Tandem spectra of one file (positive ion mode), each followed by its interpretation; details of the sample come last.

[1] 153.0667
153.0669; 100
108.0446; 59 "C6H6NO+ (loss of CH3NO)"
110.0611; 38 "C6H8NO+ (loss of HNCO)"
136.0397; 31 "C7H6NO2+ (loss of NH3)"
126.0563; 24
92.0501; 21 "C6H6N+ (loss of CH3NO2)"
78.0347; 11 "C5H4N+ (loss of C2H5NO2)"
122.0242; 10 "C6H4NO2+ (loss of CH5N)"
80.0497; 8 "C5H6N+ (loss of C2H3NO2)"
96.0449; 5
-> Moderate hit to N1-Methyl-2-pyridone-5-carboxamide, Cn1cc(C(=N)O)ccc1=O; C7H8N2O2 as [M+H]+. The formula is firmer than the structure. Retention 0.3 min.

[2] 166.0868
120.0811; 100 "C8H10N+ phenylalanine immonium"
103.0547; 74 "C8H7+ (loss of CH5NO2)"
110.0354; 36
124.0508; 13
121.0841; 10
91.0551; 9 "C7H7+ benzyl/tropylium"
104.0579; 8
77.0395; 8 "C6H5+ phenyl"
105.0456; 8
93.0705; 7 "C7H9+ from *Cc1ccccc1"
-> C9H11NO2, seen as [M+H]+; assigned to Phenylalanine, NC(Cc1ccccc1)C(=O)O. Likely class: Carboxylic acids and derivatives. Estimated probability 0.91. Retention 0.4 min.
Ranked candidates for C9H11NO2 [M+H]+: Phenylalanine, NC(Cc1ccccc1)C(=O)O, p=0.91; something else, p=0.09

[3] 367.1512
120.0815; 100 "C8H10N+"
166.0875; 40 "C9H12NO2+"
230.0829; 37 "C13H12NO3+"
121.0294; 32 "C7H5O2+"
190.0872; 29 "C11H12NO2+"
156.0803; 26
125.0254; 25
144.0806; 23 "C10H10N+"
184.0756; 18 "C12H10NO+"
167.0564; 18 "C5H11O6+"
-> The ion is C17H23N2O7+. Estimated probability 0.95. Retention 0.5 min.
Ranked candidates for C17H22N2O7 [M+H]+: 1-beta-D-Glucopyranosyl-L-tryptophan, NC(Cc1cn(C2OC(CO)C(O)C(O)C2O)c2ccccc12)C(=O)O, p=0.14; Tryptophan 2-C-mannoside, NC(Cc1c(C2OC(CO)C(O)C(O)C2O)[nH]c2ccccc12)C(=O)O, p=0.06; something else, p=0.80

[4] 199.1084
135.0925; 100 "C8H11N2+ (loss of CH2O2 + H2O)"
125.0235; 93 "C6H5O3+ (loss of C3H10N2)"
121.0760; 83 "C7H9N2+ (loss of C2H6O3)"
133.0762; 65 "C8H9N2+ (loss of CH6O3)"
163.0871; 62 "C9H11N2O+ (loss of 2 H2O)"
109.0767; 53 "C6H9N2+ (loss of C3H6O3)"
108.0682; 42 "C6H8N2+•"
156.0640; 24
125.0714; 21 "C6H9N2O+ (loss of C3H6O2)"
107.0613; 20 "C6H7N2+ (loss of C3H8O3)"
-> Ion C9H15N2O3+, likely [M+H]+ of C9H14N2O3; structure open. Likely class: Diazines. Estimated probability 0.97. Retention 0.5 min.
Ranked candidates for C9H14N2O3 [M+H]+: 2-Methyl-3-(2',3',4'-trihydroxybutyl)pyrazine, Cc1nccnc1CC(O)C(O)CO, p=0.36; 4-(6-methylpyrazin-2-yl)butane-1,2,3-triol, Cc1cncc(CC(O)C(O)CO)n1, p=0.17; something else, p=0.47

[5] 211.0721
165.0665; 100 "C8H9N2O2+ (loss of CH2O2)"
170.0806; 27
150.0438; 13 "C7H6N2O2+•"
138.0556; 10 "C7H8NO2+ (loss of C2H3NO2)"
109.0529; 9
211.0722; 8 "C9H11N2O4+ precursor"
166.0704; 7
108.0446; 6 "C6H6NO+"
137.0720; 5 "C7H9N2O+ (loss of C2H2O3)"
185.1044; 5
-> Ion C9H11N2O4+, likely [M+H]+ of C9H10N2O4; structure open. Likely class: Carboxylic acids and derivatives. Estimated probability 0.81. Retention 0.5 min.
Ranked candidates for C9H10N2O4 [M+H]+: 2-[(1-methyl-6-oxopyridine-3-carbonyl)amino]acetic acid, Cn1cc(C(=O)NCC(=O)O)ccc1=O, p=0.24; something else, p=0.76

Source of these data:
Sample origin: Homo sapiens
MS platform: maXis
Study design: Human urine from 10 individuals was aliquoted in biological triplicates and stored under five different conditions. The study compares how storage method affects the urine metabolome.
Material: urine
Treatment: storage in fridge for 24 hours
Title: Urine Storage Study 5.16.22
